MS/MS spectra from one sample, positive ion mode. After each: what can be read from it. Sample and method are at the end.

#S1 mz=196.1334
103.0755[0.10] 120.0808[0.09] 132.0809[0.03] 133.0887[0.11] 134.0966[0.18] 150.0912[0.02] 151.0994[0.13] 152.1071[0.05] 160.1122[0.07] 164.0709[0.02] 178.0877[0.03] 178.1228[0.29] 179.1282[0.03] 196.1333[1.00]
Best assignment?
C11H17NO2, [M+H]+: 2,2'-[(4-Methylphenyl)imino]diethanol or an isomer (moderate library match). Cc1ccc(N(CCO)CCO)cc1. RT = 2.5 min.
Peak assignments: m/z 120.0808 C8H10N+ (loss of C3H8O2) | m/z 132.0809 C9H10N+ (loss of C2H8O2) | m/z 134.0966 C9H12N+ (loss of C2H6O2) | m/z 151.0994 C9H13NO+• | m/z 152.1071 C9H14NO+ (loss of C2H4O) | m/z 160.1122 C11H14N+ (loss of 2 H2O) | m/z 178.1228 C11H16NO+ (loss of H2O) | m/z 196.1333 C11H18NO2+ precursor

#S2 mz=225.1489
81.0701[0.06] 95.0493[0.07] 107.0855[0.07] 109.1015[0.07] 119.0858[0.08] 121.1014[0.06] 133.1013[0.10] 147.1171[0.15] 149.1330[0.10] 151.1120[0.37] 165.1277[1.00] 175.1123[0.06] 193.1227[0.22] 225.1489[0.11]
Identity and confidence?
Level 3: C13H20O3 | [M+H]+ | Methyl jasmonate or isomer | CCC=CCC1C(=O)CCC1CC(=O)OC. RT = 9.4 min.
Peak assignments: m/z 81.0701 C6H9+ | m/z 95.0493 C6H7O+ | m/z 107.0855 C8H11+ | m/z 109.1015 C8H13+ | m/z 119.0858 C9H11+ | m/z 121.1014 C9H13+ | m/z 133.1013 C10H13+ (loss of C3H8O3) | m/z 147.1171 C11H15+ (loss of C2H6O3) | m/z 149.1330 C11H17+ (loss of C2H4O3) | m/z 151.1120 C10H15O+ (loss of C3H6O2) | m/z 165.1277 C11H17O+ (loss of C2H4O2) | m/z 175.1123 C12H15O+ (loss of CH6O2) | m/z 193.1227 C12H17O2+ (loss of CH4O) | m/z 225.1489 C13H21O3+ precursor

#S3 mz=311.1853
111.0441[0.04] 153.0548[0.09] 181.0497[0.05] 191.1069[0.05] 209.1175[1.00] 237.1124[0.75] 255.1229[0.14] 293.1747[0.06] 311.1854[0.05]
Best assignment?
[M+Na]+ of pranolium (C18H26NO2); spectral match. CC(C)[N+](C)(C)CC(O)COc1cccc2ccccc12. RT = 9.2 min.
Peak assignments: m/z 111.0441 C6H7O2+ | m/z 191.1069 C12H15O2+ | m/z 209.1175 C13H16NNa+• | m/z 237.1124 C14H16NNaO+• | m/z 255.1229 C14H18NNaO2+• | m/z 311.1854 C18H26NNaO2+ precursor

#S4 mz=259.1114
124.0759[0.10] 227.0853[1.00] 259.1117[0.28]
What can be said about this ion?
Level 2: C11H18N2O3S | [M+H]+ | COC(=O)CCCCC1SCC2NC(=O)NC21. RT = 5.1 min.
Peak assignments: m/z 227.0853 C10H15N2O2S+ (loss of CH4O) | m/z 259.1117 C11H19N2O3S+ precursor

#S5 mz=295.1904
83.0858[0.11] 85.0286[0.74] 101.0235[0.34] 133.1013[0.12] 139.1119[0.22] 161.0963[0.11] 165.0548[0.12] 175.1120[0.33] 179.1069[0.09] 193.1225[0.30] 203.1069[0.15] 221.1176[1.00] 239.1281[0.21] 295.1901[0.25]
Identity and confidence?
Formula C17H26O4, ion [M+H]+. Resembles 6-Gingerol (CCCCCC(O)CC(=O)CCc1ccc(O)c(OC)c1) but not peak for peak; possibly an isomer. RT = 9.6 min.
Peak assignments: m/z 85.0286 C4H5O2+ | m/z 101.0235 C4H5O3+ | m/z 139.1119 C9H15O+ | m/z 165.0548 C9H9O3+ | m/z 175.1120 C12H15O+ | m/z 179.1069 C11H15O2+ | m/z 193.1225 C12H17O2+ | m/z 221.1176 C13H17O3+ (loss of C4H10O) | m/z 239.1281 C13H19O4+ (loss of C4H8) | m/z 295.1901 C17H27O4+ precursor

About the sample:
Source given for the study: environmental samples
Instrument: Q Exactive
Study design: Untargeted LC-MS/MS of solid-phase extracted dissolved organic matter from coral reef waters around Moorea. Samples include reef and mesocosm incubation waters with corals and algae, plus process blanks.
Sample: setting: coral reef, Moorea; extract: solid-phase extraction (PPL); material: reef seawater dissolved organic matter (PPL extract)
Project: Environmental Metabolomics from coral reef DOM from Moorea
